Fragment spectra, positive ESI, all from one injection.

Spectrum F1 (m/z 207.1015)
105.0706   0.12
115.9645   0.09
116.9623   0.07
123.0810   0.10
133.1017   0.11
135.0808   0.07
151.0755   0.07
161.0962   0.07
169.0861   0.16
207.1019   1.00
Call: The ion is best explained as C12H15O3+. RT = 8.0 min.
Assigned peaks: 207.1019 = C12H15O3+ precursor | 169.0861 = C9H13O3+ (C3H2 lost) | 161.0962 = C11H13O+ (CH2O2 lost) | 151.0755 = C9H11O2+ (C3H4O lost) | 135.0808 = C9H11O+ (C3H4O2 lost) | 133.1017 = C10H13+ (C2H2O3 lost) | 123.0810 = C8H11O+ (C4H4O2 lost) | 105.0706 = C8H9+

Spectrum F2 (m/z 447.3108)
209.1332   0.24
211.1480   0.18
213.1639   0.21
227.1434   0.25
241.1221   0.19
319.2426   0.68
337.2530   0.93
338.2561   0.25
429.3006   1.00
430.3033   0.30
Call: Ion formula C27H43O5+; adduct and structure open. Likely class: Steroids and steroid derivatives. Estimated probability 0.99. RT = 8.0 min.
Assigned peaks: 429.3006 = C27H41O4+ (H2O lost) | 337.2530 = C24H33O+ | 319.2426 = C24H31+ | 241.1221 = C16H17O2+ | 227.1434 = C16H19O+ | 213.1639 = C16H21+ | 211.1480 = C16H19+ | 209.1332 = C16H17+

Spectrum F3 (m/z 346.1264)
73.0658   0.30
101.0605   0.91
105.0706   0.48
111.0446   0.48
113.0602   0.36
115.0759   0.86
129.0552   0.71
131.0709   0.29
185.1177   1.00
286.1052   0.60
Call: Ion formula C16H21NNaO6+; adduct and structure open. Another ion of the same compound would help confirm this. Estimated probability 0.97. RT = 8.0 min.
Assigned peaks: 286.1052 = C14H17NNaO4+ (C2H4O2 lost) | 185.1177 = C10H17O3+ | 131.0709 = C6H11O3+ | 129.0552 = C6H9O3+ | 115.0759 = C6H11O2+ | 113.0602 = C6H9O2+ | 111.0446 = C6H7O2+ | 105.0706 = C8H9+ | 101.0605 = C5H9O2+ | 73.0658 = C4H9O+

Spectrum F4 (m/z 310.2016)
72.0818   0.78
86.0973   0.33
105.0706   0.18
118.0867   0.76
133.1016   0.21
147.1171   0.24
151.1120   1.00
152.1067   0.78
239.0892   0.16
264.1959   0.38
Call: C17H28NO4+; most likely C17H27NO4 as [M+H]+. No structure assigned. Estimated probability 0.97. RT = 8.0 min.
Assigned peaks: 264.1959 = C16H26NO2+ (CH2O2 lost) | 152.1067 = C9H14NO+ | 151.1120 = C10H15O+ | 147.1171 = C11H15+ | 133.1016 = C10H13+ | 118.0867 = C5H12NO2+ | 105.0706 = C8H9+ | 86.0973 = C5H12N+ | 72.0818 = C4H10N+

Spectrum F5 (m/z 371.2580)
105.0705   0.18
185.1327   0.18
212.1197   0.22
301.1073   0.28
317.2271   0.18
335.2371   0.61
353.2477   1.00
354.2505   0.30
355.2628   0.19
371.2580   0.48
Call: Ion formula C24H35O3+; adduct and structure open. Likely class: Steroids and steroid derivatives. Estimated probability 1.00. RT = 8.1 min.
Assigned peaks: 371.2580 = C24H35O3+ precursor | 353.2477 = C24H33O2+ (H2O lost) | 335.2371 = C24H31O+ (2 H2O lost) | 317.2271 = C24H29+ (3 H2O lost) | 212.1197 = C15H16O+• | 185.1327 = C14H17+ | 105.0705 = C8H9+

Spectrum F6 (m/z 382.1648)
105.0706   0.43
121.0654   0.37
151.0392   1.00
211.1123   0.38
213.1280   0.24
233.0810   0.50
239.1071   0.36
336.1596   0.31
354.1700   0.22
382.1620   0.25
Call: Ion formula C22H24NO5+; adduct and structure open. Estimated probability 0.97. RT = 8.1 min.
Assigned peaks: 382.1620 = C22H24NO5+ precursor | 354.1700 = C21H24NO4+ (CO lost) | 336.1596 = C21H22NO3+ (CH2O2 lost) | 239.1071 = C16H15O2+ | 233.0810 = C13H13O4+ | 213.1280 = C15H17O+ | 211.1123 = C15H15O+ | 151.0392 = C8H7O3+ | 121.0654 = C8H9O+ | 105.0706 = C8H9+

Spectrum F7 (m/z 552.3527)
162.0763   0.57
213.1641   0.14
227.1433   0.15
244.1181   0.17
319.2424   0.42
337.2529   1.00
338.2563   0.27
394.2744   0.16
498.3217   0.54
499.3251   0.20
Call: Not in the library, but it fragments like Val-CA (CC(C)C(NC(=O)CCC(C)C1CCC2C3C(O)CC4CC(O)CCC4(C)C3CC(O)C12C)C(=O)O) offset by +43.9898 = +CO2. That gives C30H49NO8 ([M+H]+). Suggests a carboxyl group added. The formula is firmer than the structure. RT = 8.1 min.
Assigned peaks: 498.3217 = C30H44NO5+ (3 H2O lost) | 244.1181 = C11H18NO5+ | 227.1433 = C16H19O+ | 213.1641 = C16H21+ | 162.0763 = C6H12NO4+

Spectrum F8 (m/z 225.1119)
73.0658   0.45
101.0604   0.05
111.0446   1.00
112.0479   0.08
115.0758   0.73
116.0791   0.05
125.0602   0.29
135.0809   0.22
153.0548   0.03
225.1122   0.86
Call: C12H17O4+; most likely C12H16O4 as [M+H]+. No structure assigned. Estimated probability 0.89. RT = 8.1 min.
Assigned peaks: 225.1122 = C12H17O4+ precursor | 135.0809 = C9H11O+ (C3H6O3 lost) | 125.0602 = C7H9O2+ | 115.0758 = C6H11O2+ | 111.0446 = C6H7O2+ | 101.0604 = C5H9O2+ | 73.0658 = C4H9O+

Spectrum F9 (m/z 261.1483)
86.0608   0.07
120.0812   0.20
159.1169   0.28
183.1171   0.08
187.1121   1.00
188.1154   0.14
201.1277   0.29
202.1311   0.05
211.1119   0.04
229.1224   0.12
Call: The ion is best explained as C16H21O3+. RT = 8.1 min.
Assigned peaks: 229.1224 = C15H17O2+ (CH4O lost) | 211.1119 = C15H15O+ (CH6O2 lost) | 201.1277 = C14H17O+ (C2H4O2 lost) | 187.1121 = C13H15O+ (C3H6O2 lost) | 183.1171 = C14H15+ (C2H6O3 lost) | 159.1169 = C12H15+

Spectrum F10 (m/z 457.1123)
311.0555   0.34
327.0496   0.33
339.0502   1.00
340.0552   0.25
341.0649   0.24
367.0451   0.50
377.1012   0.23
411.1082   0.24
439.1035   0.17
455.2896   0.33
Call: Ion formula C23H21O10+; adduct and structure open. Estimated probability 0.99. RT = 8.1 min.
Assigned peaks: 439.1035 = C23H19O9+ (H2O lost) | 411.1082 = C22H19O8+ (CH2O2 lost) | 367.0451 = C19H11O8+ (C4H10O2 lost) | 339.0502 = C18H11O7+ | 327.0496 = C17H11O7+ | 311.0555 = C17H11O6+

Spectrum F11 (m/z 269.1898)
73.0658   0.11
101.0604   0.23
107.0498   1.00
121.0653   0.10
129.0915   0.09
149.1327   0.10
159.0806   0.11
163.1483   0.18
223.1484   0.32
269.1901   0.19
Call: Ion formula C19H25O+; adduct and structure open. Estimated probability 0.99. RT = 8.1 min.
Assigned peaks: 269.1901 = C19H25O+ precursor | 223.1484 = C17H19+ (C2H6O lost) | 163.1483 = C12H19+ | 159.0806 = C11H11O+ | 149.1327 = C11H17+ | 121.0653 = C8H9O+ | 107.0498 = C7H7O+ | 73.0658 = C4H9O+

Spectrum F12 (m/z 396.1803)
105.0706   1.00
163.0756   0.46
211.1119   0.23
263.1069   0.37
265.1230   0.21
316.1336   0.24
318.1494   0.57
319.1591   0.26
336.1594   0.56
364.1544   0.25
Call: Ion formula C23H26NO5+; adduct and structure open. Estimated probability 0.99. RT = 8.1 min.
Assigned peaks: 364.1544 = C22H22NO4+ (CH4O lost) | 336.1594 = C21H22NO3+ (C2H4O2 lost) | 319.1591 = C21H21NO2+• | 318.1494 = C21H20NO2+ (C2H6O3 lost) | 316.1336 = C21H18NO2+ (C2H8O3 lost) | 265.1230 = C18H17O2+ | 263.1069 = C18H15O2+ | 211.1119 = C15H15O+ | 163.0756 = C10H11O2+ | 105.0706 = C8H9+

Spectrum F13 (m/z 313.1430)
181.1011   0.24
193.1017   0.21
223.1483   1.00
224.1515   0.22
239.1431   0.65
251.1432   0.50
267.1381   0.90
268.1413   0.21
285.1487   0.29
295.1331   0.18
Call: Ion formula C19H21O4+; adduct and structure open. Estimated probability 1.00. RT = 8.1 min.
Assigned peaks: 295.1331 = C19H19O3+ (H2O lost) | 285.1487 = C18H21O3+ (CO lost) | 267.1381 = C18H19O2+ (CH2O2 lost) | 251.1432 = C18H19O+ (CH2O3 lost) | 239.1431 = C17H19O+ (C2H2O3 lost) | 223.1483 = C17H19+ (C2H2O4 lost) | 193.1017 = C15H13+ | 181.1011 = C14H13+

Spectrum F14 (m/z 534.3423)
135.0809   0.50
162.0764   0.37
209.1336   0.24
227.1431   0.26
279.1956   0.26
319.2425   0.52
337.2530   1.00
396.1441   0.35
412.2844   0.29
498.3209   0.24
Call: Ion formula C30H48NO7+; adduct and structure open. Likely class: Steroids and steroid derivatives. Estimated probability 0.93. RT = 8.1 min.
Assigned peaks: 498.3209 = C30H44NO5+ (2 H2O lost) | 412.2844 = C26H38NO3+ | 337.2530 = C24H33O+ | 279.1956 = C17H27O3+ | 227.1431 = C16H19O+ | 209.1336 = C16H17+ | 162.0764 = C6H12NO4+ | 135.0809 = C9H11O+

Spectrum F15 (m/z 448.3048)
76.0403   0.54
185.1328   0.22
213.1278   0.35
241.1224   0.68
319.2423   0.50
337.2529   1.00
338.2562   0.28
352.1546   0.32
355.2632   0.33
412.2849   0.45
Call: Ion formula C26H42NO5+; adduct and structure open. Estimated probability 1.00. RT = 8.1 min.
Assigned peaks: 412.2849 = C26H38NO3+ (2 H2O lost) | 355.2632 = C24H35O2+ (C2H7NO3 lost) | 337.2529 = C24H33O+ | 319.2423 = C24H31+ | 241.1224 = C16H17O2+ | 213.1278 = C15H17O+ | 185.1328 = C14H17+ | 76.0403 = C2H6NO2+

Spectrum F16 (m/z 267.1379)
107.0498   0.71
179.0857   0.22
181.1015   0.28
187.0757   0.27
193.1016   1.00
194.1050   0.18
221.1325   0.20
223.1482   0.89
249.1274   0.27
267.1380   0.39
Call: Ion formula C18H19O2+; adduct and structure open. Estimated probability 1.00. RT = 8.2 min.
Assigned peaks: 267.1380 = C18H19O2+ precursor | 249.1274 = C18H17O+ (H2O lost) | 223.1482 = C17H19+ (CO2 lost) | 221.1325 = C17H17+ (CH2O2 lost) | 193.1016 = C15H13+ (C3H6O2 lost) | 187.0757 = C12H11O2+ (C6H8 lost) | 181.1015 = C14H13+ (C4H6O2 lost) | 179.0857 = C14H11+ (C4H8O2 lost) | 107.0498 = C7H7O+

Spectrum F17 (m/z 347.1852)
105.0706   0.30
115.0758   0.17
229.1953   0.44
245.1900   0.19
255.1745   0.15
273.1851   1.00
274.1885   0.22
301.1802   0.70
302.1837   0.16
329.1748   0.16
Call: Ion formula C20H27O5+; adduct and structure open. Estimated probability 0.99. RT = 8.2 min.
Assigned peaks: 329.1748 = C20H25O4+ (H2O lost) | 301.1802 = C19H25O3+ (CH2O2 lost) | 273.1851 = C18H25O2+ (C2H2O3 lost) | 255.1745 = C18H23O+ (C2H4O4 lost) | 245.1900 = C17H25O+ | 229.1953 = C17H25+ | 115.0758 = C6H11O2+ | 105.0706 = C8H9+

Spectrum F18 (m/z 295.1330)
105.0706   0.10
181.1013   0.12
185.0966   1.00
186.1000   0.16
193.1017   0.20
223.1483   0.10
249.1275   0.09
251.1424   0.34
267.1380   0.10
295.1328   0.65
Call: Ion formula C19H19O3+; adduct and structure open. Likely class: Prenol lipids. Estimated probability 1.00. RT = 8.2 min.
Assigned peaks: 295.1328 = C19H19O3+ precursor | 267.1380 = C18H19O2+ (CO lost) | 249.1275 = C18H17O+ (CH2O2 lost) | 223.1483 = C17H19+ (C2O3 lost) | 193.1017 = C15H13+ | 185.0966 = C13H13O+ | 181.1013 = C14H13+ | 105.0706 = C8H9+

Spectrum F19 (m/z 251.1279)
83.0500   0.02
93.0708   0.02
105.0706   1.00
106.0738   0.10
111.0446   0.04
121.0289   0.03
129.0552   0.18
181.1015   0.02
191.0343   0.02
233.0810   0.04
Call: C14H19O4+; most likely C14H18O4 as [M+H]+. No structure assigned. Estimated probability 0.99. RT = 8.2 min.
Assigned peaks: 129.0552 = C6H9O3+ | 111.0446 = C6H7O2+ | 105.0706 = C8H9+
Chance of each structure for C14H18O4 [M+H]+: 10% 6-oxo-6-(2-phenylethoxy)hexanoic acid, O=C(O)CCCCC(=O)OCCc1ccccc1 (in silico) | 6% phenethyl 5-hydroxy-4-oxohexanoate, CC(O)C(=O)CCC(=O)OCCc1ccccc1 | 84% none of these

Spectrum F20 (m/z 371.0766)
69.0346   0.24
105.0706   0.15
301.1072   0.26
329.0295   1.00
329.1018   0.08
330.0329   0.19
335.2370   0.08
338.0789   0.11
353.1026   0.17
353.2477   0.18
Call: Ion formula C19H15O8+; adduct and structure open. Another ion of the same compound would help confirm this. Estimated probability 0.94. RT = 8.2 min.
Assigned peaks: 329.0295 = C16H9O8+ (C3H6 lost) | 105.0706 = C8H9+ | 69.0346 = C4H5O+

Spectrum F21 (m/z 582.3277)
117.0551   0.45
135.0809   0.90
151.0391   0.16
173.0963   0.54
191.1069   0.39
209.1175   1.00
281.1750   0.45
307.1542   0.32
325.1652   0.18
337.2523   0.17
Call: C30H48NO10+; most likely C30H44O10 as [M+NH4]+. No structure assigned. Likely class: Benzene and substituted derivatives. Estimated probability 0.95. RT = 8.2 min.
Assigned peaks: 337.2523 = C24H33O+ | 325.1652 = C17H25O6+ | 307.1542 = C17H23O5+ | 281.1750 = C16H25O4+ | 209.1175 = C12H17O3+ | 191.1069 = C12H15O2+ | 173.0963 = C12H13O+ | 151.0391 = C8H7O3+ | 135.0809 = C9H11O+ | 117.0551 = C5H9O3+

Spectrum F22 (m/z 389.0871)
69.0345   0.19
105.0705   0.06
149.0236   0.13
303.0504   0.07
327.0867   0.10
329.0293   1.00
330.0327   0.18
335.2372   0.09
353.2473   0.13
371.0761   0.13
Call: C19H17O9+; most likely C19H16O9 as [M+H]+. No structure assigned. Estimated probability 0.99. RT = 8.2 min.
Assigned peaks: 371.0761 = C19H15O8+ (H2O lost) | 329.0293 = C16H9O8+ (C3H8O lost) | 327.0867 = C18H15O6+ (CH2O3 lost) | 303.0504 = C15H11O7+ (C4H6O2 lost) | 149.0236 = C8H5O3+ | 105.0705 = C8H9+ | 69.0345 = C4H5O+

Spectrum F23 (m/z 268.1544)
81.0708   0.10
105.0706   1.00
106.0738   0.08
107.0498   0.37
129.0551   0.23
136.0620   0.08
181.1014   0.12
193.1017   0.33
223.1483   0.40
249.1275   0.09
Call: C14H22NO4+; most likely C14H18O4 as [M+NH4]+. No structure assigned. Estimated probability 0.99. RT = 8.2 min.
Assigned peaks: 129.0551 = C6H9O3+ | 107.0498 = C7H7O+ | 105.0706 = C8H9+ | 81.0708 = C6H9+

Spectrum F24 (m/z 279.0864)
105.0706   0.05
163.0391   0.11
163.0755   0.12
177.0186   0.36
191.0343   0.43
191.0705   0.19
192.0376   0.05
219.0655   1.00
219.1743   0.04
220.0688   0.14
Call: C14H15O6+; most likely C14H14O6 as [M+H]+. No structure assigned. Estimated probability 0.99. RT = 8.2 min.
Assigned peaks: 219.0655 = C12H11O4+ (C2H4O2 lost) | 191.0705 = C11H11O3+ (C3H4O3 lost) | 191.0343 = C10H7O4+ (C4H8O2 lost) | 177.0186 = C9H5O4+ | 163.0755 = C10H11O2+ | 163.0391 = C9H7O3+ | 105.0706 = C8H9+

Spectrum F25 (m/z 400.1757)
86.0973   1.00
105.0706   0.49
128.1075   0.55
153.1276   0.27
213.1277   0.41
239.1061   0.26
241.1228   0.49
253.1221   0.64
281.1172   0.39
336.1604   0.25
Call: Tentative composition C22H26NO6+. Estimated probability 0.84. RT = 8.2 min.
Assigned peaks: 336.1604 = C21H22NO3+ (CH2O2 + H2O lost) | 281.1172 = C18H17O3+ | 253.1221 = C17H17O2+ | 241.1228 = C16H17O2+ | 213.1277 = C15H17O+ | 153.1276 = C10H17O+ | 128.1075 = C7H14NO+ | 105.0706 = C8H9+ | 86.0973 = C5H12N+

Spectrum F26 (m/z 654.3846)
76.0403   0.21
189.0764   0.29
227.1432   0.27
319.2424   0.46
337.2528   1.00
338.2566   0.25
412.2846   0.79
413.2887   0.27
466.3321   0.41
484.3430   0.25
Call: C34H56NO11+; most likely C34H55NO11 as [M+H]+. No structure assigned. Likely class: Steroids and steroid derivatives. Estimated probability 0.93. RT = 8.3 min.
Assigned peaks: 484.3430 = C30H46NO4+ | 466.3321 = C27H46O6+• | 412.2846 = C26H38NO3+ | 337.2528 = C24H33O+ | 319.2424 = C24H31+ | 227.1432 = C16H19O+ | 189.0764 = C8H13O5+ | 76.0403 = C2H6NO2+

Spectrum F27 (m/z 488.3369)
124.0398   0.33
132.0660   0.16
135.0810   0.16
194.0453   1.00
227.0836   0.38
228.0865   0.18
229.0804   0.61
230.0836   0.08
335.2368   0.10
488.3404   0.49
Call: Ion formula C29H46NO5+; adduct and structure open. Another ion of the same compound would help confirm this. Estimated probability 0.96. RT = 8.3 min.
Assigned peaks: 488.3404 = C29H46NO5+ precursor | 194.0453 = C9H8NO4+ | 135.0810 = C9H11O+ | 132.0660 = C5H10NO3+ | 124.0398 = C6H6NO2+

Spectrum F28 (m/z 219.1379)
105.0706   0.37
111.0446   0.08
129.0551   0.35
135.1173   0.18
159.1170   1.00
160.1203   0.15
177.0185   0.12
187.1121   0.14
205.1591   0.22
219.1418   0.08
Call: Ion formula C14H19O2+; adduct and structure open. Estimated probability 1.00. RT = 8.3 min.
Assigned peaks: 187.1121 = C13H15O+ (CH4O lost) | 159.1170 = C12H15+ (C2H4O2 lost) | 135.1173 = C10H15+ (C4H4O2 lost) | 111.0446 = C6H7O2+ | 105.0706 = C8H9+

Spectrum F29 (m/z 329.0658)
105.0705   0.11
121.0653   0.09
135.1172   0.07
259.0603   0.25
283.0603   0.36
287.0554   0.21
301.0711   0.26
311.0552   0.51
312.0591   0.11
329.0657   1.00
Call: C17H13O7+; most likely C17H12O7 as [M+H]+. No structure assigned. Estimated probability 0.94. RT = 8.3 min.
Assigned peaks: 329.0657 = C17H13O7+ precursor | 311.0552 = C17H11O6+ (H2O lost) | 301.0711 = C16H13O6+ (CO lost) | 287.0554 = C15H11O6+ (C2H2O lost) | 283.0603 = C16H11O5+ (CH2O2 lost) | 259.0603 = C14H11O5+ (C3H2O2 lost)
Chance of each structure for C17H12O7 [M+H]+: 13% Aflatoxin Q1, COc1cc2c(c3oc(=O)c4c(c13)C(O)CC4=O)C1C=COC1O2 | 7% Aflatoxin M1, COc1cc2c(c3oc(=O)c4c(c13)CCC4=O)C1(O)C=COC1O2 | 80% none of these

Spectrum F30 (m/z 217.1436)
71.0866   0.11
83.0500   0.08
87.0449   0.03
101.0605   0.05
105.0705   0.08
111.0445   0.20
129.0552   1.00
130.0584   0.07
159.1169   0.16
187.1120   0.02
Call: C11H21O4+; most likely C11H20O4 as [M+H]+. No structure assigned. Estimated probability 0.95. RT = 8.3 min.
Assigned peaks: 129.0552 = C6H9O3+ (C5H12O lost) | 111.0445 = C6H7O2+ | 105.0705 = C8H9+ | 101.0605 = C5H9O2+ | 83.0500 = C5H7O+ | 71.0866 = C5H11+

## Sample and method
Species: Fusarium fujikuroi
MS platform: Q Exactive
Sample: treatment: unconditioned medium control; medium: low-nitrogen ICI medium (6 mM NH4NO3); material: culture extract
Study: Fusarium
